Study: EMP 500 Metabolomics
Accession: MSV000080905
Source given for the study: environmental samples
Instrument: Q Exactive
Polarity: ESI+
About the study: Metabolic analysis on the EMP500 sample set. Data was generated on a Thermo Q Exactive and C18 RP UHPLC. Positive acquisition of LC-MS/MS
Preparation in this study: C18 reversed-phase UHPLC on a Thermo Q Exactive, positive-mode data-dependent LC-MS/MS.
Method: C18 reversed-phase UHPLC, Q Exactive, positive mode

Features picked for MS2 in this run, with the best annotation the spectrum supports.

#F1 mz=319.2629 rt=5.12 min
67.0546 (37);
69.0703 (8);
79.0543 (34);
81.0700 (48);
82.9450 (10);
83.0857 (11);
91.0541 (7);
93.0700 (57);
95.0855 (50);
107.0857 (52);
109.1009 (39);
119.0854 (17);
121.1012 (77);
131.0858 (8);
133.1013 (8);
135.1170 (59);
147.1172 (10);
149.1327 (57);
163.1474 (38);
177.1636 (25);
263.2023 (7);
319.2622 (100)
The ion is C21H35O2+. Estimated probability 1.00.
Assigned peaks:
  67.0546 C5H7+
  69.0703 C5H9+
  79.0543 C6H7+
  81.0700 C6H9+
  83.0857 C6H11+
  91.0541 C7H7+
  93.0700 C7H9+
  95.0855 C7H11+
  107.0857 C8H11+
  109.1009 C8H13+
  119.0854 C9H11+
  121.1012 C9H13+
  131.0858 C10H11+
  133.1013 C10H13+
  135.1170 C10H15+
  147.1172 C11H15+
  149.1327 C11H17+
  163.1474 C12H19+
  177.1636 C13H21+
  319.2622 C21H35O2+ (precursor)

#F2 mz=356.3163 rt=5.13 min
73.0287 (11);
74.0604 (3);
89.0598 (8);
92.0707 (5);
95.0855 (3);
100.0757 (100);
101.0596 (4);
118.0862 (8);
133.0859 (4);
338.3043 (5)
Ion C21H42NO3+, likely [M+H]+ of C21H41NO3; structure open. Estimated probability 0.94.
Assigned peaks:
  73.0287 C3H5O2+
  92.0707 C3H10NO2+
  100.0757 C5H10NO+
  101.0596 C5H9O2+
  118.0862 C5H12NO2+
  338.3043 C21H40NO2+ loss of H2O

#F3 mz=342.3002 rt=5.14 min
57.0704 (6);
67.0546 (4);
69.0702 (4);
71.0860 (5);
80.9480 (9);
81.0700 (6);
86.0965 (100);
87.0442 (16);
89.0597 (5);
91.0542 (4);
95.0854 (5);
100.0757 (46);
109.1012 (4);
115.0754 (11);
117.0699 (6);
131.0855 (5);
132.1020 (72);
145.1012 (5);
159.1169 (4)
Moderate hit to Leu-C14:0, CCCCCCCCCCCCCC(=O)NC(CC(C)C)C(=O)O; C20H39NO3 as [M+H]+. The formula is firmer than the structure. Chain isomers are possible.
Assigned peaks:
  57.0704 C4H9+
  67.0546 C5H7+
  69.0702 C5H9+
  71.0860 C5H11+
  81.0700 C6H9+
  86.0965 C5H12N+
  87.0442 C4H7O2+
  91.0542 C7H7+
  95.0854 C7H11+
  109.1012 C8H13+
  117.0699 C9H9+
  131.0855 C10H11+
  132.1020 C6H14NO2+
  145.1012 C11H13+
  159.1169 C12H15+

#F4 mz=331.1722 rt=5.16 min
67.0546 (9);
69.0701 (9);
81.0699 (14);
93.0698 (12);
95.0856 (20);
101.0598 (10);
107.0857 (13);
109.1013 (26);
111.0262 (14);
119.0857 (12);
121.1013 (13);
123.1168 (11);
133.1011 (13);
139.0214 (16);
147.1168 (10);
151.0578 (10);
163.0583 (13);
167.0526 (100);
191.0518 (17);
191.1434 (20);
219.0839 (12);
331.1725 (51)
Ion formula probably C20H27O2S+. Estimated probability 0.69.
Assigned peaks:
  67.0546 C5H7+
  69.0701 C5H9+
  81.0699 C6H9+
  93.0698 C7H9+
  95.0856 C7H11+
  101.0598 C5H9O2+
  107.0857 C8H11+
  109.1013 C8H13+
  111.0262 C6H7S+
  119.0857 C9H11+
  121.1013 C9H13+
  123.1168 C9H15+
  133.1011 C10H13+
  139.0214 C7H7OS+
  147.1168 C11H15+
  151.0578 C9H11S+
  163.0583 C10H11S+
  167.0526 C9H11OS+
  191.0518 C11H11OS+
  191.1434 C13H19O+
  219.0839 C13H15OS+
  331.1725 C20H27O2S+ (precursor)

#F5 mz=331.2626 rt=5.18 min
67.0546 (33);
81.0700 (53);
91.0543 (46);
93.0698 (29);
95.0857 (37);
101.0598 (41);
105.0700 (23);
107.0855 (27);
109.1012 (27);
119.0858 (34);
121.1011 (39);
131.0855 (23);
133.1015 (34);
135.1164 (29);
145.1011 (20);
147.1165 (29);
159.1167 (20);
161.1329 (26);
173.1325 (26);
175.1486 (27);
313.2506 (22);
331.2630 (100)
The ion is C22H35O2+. Estimated probability 1.00.
Assigned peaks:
  67.0546 C5H7+
  81.0700 C6H9+
  91.0543 C7H7+
  93.0698 C7H9+
  95.0857 C7H11+
  101.0598 C5H9O2+
  105.0700 C8H9+
  107.0855 C8H11+
  109.1012 C8H13+
  119.0858 C9H11+
  121.1011 C9H13+
  131.0855 C10H11+
  133.1015 C10H13+
  135.1164 C10H15+
  145.1011 C11H13+
  147.1165 C11H15+
  159.1167 C12H15+
  161.1329 C12H17+
  173.1325 C13H17+
  175.1486 C13H19+
  331.2630 C22H35O2+ (precursor)

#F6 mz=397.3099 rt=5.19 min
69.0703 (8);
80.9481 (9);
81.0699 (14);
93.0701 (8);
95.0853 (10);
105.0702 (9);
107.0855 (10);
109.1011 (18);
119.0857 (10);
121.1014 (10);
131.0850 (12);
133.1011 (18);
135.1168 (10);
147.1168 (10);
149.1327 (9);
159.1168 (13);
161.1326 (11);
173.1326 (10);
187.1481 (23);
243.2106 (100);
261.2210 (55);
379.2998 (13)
The ion is C27H41O2+. Estimated probability 0.98.
Assigned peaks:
  69.0703 C5H9+
  81.0699 C6H9+
  93.0701 C7H9+
  95.0853 C7H11+
  105.0702 C8H9+
  107.0855 C8H11+
  109.1011 C8H13+
  119.0857 C9H11+
  121.1014 C9H13+
  131.0850 C10H11+
  133.1011 C10H13+
  135.1168 C10H15+
  147.1168 C11H15+
  149.1327 C11H17+
  159.1168 C12H15+
  161.1326 C12H17+
  173.1326 C13H17+
  187.1481 C14H19+
  243.2106 C18H27+
  261.2210 C18H29O+
  379.2998 C27H39O+ loss of H2O
Chance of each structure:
  0.11 Calcitetrol, C=C1C(=CC=C2CCCC3(C)C2CCC3C(C)CCC(O)C(C)(C)O)CC(O)CC1O as [M+H-2H2O]+
  0.05 3-phenylpropyl (9Z,12Z,15Z)-octadeca-9,12,15-trienoate, CCC=CCC=CCC=CCCCCCCCC(=O)OCCCc1ccccc1 as [M+H]+
  0.05 16-Dehydroepicalcitriol, C=C1C(=CC=C2CCCC3(C)C(C(C)CCCC(C)(C)O)=CCC23)CC(O)CC1O as [M+H-H2O]+
  0.79 none of these

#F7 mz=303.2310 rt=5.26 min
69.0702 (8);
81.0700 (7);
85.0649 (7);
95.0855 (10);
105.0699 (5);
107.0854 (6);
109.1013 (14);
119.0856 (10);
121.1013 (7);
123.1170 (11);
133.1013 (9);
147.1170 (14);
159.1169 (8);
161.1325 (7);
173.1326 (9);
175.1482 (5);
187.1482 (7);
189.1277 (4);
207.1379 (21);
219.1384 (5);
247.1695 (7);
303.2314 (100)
The ion is C20H31O2+. Estimated probability 1.00.
Assigned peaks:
  69.0702 C5H9+
  81.0700 C6H9+
  85.0649 C5H9O+
  95.0855 C7H11+
  105.0699 C8H9+
  107.0854 C8H11+
  109.1013 C8H13+
  119.0856 C9H11+
  121.1013 C9H13+
  123.1170 C9H15+
  133.1013 C10H13+
  147.1170 C11H15+
  159.1169 C12H15+
  161.1325 C12H17+
  173.1326 C13H17+
  175.1482 C13H19+
  187.1482 C14H19+
  189.1277 C13H17O+
  207.1379 C13H19O2+ loss of C7H12
  219.1384 C14H19O2+ loss of C6H12
  247.1695 C16H23O2+ loss of C4H8
  303.2314 C20H31O2+ (precursor)

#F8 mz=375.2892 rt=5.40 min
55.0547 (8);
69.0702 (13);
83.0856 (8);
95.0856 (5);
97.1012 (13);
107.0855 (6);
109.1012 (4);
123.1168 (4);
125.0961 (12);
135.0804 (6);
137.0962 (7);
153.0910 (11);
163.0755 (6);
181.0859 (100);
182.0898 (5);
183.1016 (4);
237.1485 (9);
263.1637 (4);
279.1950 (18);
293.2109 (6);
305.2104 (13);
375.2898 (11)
The ion is C24H39O3+. Estimated probability 1.00.
Assigned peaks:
  55.0547 C4H7+
  69.0702 C5H9+
  83.0856 C6H11+
  95.0856 C7H11+
  97.1012 C7H13+
  107.0855 C8H11+
  123.1168 C9H15+
  125.0961 C8H13O+
  135.0804 C9H11O+
  137.0962 C9H13O+
  153.0910 C9H13O2+
  163.0755 C10H11O2+
  181.0859 C10H13O3+
  237.1485 C14H21O3+
  279.1950 C17H27O3+ loss of C7H12
  293.2109 C18H29O3+ loss of C6H10
  305.2104 C19H29O3+ loss of C5H10
  375.2898 C24H39O3+ (precursor)

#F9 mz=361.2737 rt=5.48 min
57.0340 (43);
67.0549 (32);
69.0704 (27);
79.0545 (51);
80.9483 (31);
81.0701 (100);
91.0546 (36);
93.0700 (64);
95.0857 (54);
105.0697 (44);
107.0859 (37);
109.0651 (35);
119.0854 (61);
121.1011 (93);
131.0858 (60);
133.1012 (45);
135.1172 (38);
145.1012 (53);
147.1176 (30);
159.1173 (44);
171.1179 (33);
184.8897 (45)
The ion is C23H37O3+. Estimated probability 1.00.
Assigned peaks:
  57.0340 C3H5O+
  67.0549 C5H7+
  69.0704 C5H9+
  79.0545 C6H7+
  81.0701 C6H9+
  91.0546 C7H7+
  93.0700 C7H9+
  95.0857 C7H11+
  105.0697 C8H9+
  107.0859 C8H11+
  109.0651 C7H9O+
  119.0854 C9H11+
  121.1011 C9H13+
  131.0858 C10H11+
  133.1012 C10H13+
  135.1172 C10H15+
  145.1012 C11H13+
  147.1176 C11H15+
  159.1173 C12H15+

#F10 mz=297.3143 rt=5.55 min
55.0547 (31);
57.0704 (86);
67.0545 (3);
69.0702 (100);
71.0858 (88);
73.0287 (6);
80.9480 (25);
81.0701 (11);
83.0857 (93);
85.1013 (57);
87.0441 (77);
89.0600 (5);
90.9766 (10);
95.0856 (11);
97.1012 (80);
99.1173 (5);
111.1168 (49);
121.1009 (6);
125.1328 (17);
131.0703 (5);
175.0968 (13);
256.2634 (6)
The ion is C20H41O+. Estimated probability 1.00.
Assigned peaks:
  55.0547 C4H7+
  57.0704 C4H9+
  69.0702 C5H9+
  71.0858 C5H11+
  81.0701 C6H9+
  83.0857 C6H11+
  85.1013 C6H13+
  95.0856 C7H11+
  97.1012 C7H13+
  99.1173 C7H15+
  111.1168 C8H15+
  125.1328 C9H17+
Chance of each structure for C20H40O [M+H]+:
  0.30 phytol, CC(=CCO)CCCC(C)CCCC(C)CCCC(C)C
  0.70 none of these

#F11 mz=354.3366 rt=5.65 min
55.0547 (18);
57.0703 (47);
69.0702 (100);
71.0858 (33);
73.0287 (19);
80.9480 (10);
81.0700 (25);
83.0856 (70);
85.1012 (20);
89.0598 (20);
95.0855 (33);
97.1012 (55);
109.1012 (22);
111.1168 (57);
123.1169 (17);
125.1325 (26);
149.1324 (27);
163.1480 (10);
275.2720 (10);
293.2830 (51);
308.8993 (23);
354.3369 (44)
The ion is C22H44NO2+. Estimated probability 1.00.
Assigned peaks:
  55.0547 C4H7+
  57.0703 C4H9+
  69.0702 C5H9+
  71.0858 C5H11+
  73.0287 C3H5O2+
  81.0700 C6H9+
  83.0856 C6H11+
  85.1012 C6H13+
  95.0855 C7H11+
  97.1012 C7H13+
  109.1012 C8H13+
  111.1168 C8H15+
  123.1169 C9H15+
  125.1325 C9H17+
  149.1324 C11H17+
  163.1480 C12H19+
  275.2720 C20H35+ loss of C2H9NO2
  293.2830 C20H37O+ loss of C2H7NO
  354.3369 C22H44NO2+ (precursor)

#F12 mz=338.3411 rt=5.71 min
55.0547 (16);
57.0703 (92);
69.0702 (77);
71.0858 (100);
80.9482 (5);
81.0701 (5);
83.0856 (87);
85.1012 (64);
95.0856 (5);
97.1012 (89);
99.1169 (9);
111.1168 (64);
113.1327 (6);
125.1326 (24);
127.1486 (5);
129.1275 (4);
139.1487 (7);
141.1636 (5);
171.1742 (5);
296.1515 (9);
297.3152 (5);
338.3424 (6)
The ion is C22H44NO+. Estimated probability 1.00.
Assigned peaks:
  55.0547 C4H7+
  57.0703 C4H9+
  69.0702 C5H9+
  71.0858 C5H11+
  81.0701 C6H9+
  83.0856 C6H11+
  85.1012 C6H13+
  95.0856 C7H11+
  97.1012 C7H13+
  99.1169 C7H15+
  111.1168 C8H15+
  113.1327 C8H17+
  125.1326 C9H17+
  127.1486 C9H19+
  129.1275 C8H17O+
  139.1487 C10H19+
  141.1636 C10H21+
  171.1742 C11H23O+
  297.3152 C20H41O+ loss of C2H3N
  338.3424 C22H44NO+ (precursor)

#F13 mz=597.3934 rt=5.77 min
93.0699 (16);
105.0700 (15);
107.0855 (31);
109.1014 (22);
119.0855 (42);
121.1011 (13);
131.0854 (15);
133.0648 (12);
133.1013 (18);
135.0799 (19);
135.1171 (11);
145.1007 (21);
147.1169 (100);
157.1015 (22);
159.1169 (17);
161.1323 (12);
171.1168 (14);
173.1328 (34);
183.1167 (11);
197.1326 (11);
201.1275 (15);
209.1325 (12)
The ion is C40H53O4+. Class: Prenol lipids. Estimated probability 1.00.
Assigned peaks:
  93.0699 C7H9+
  105.0700 C8H9+
  107.0855 C8H11+
  109.1014 C8H13+
  119.0855 C9H11+
  121.1011 C9H13+
  131.0854 C10H11+
  133.0648 C9H9O+
  133.1013 C10H13+
  135.0799 C9H11O+
  135.1171 C10H15+
  145.1007 C11H13+
  147.1169 C11H15+
  157.1015 C12H13+
  159.1169 C12H15+
  161.1323 C12H17+
  171.1168 C13H15+
  173.1328 C13H17+
  183.1167 C14H15+
  197.1326 C15H17+
  201.1275 C14H17O+
  209.1325 C16H17+
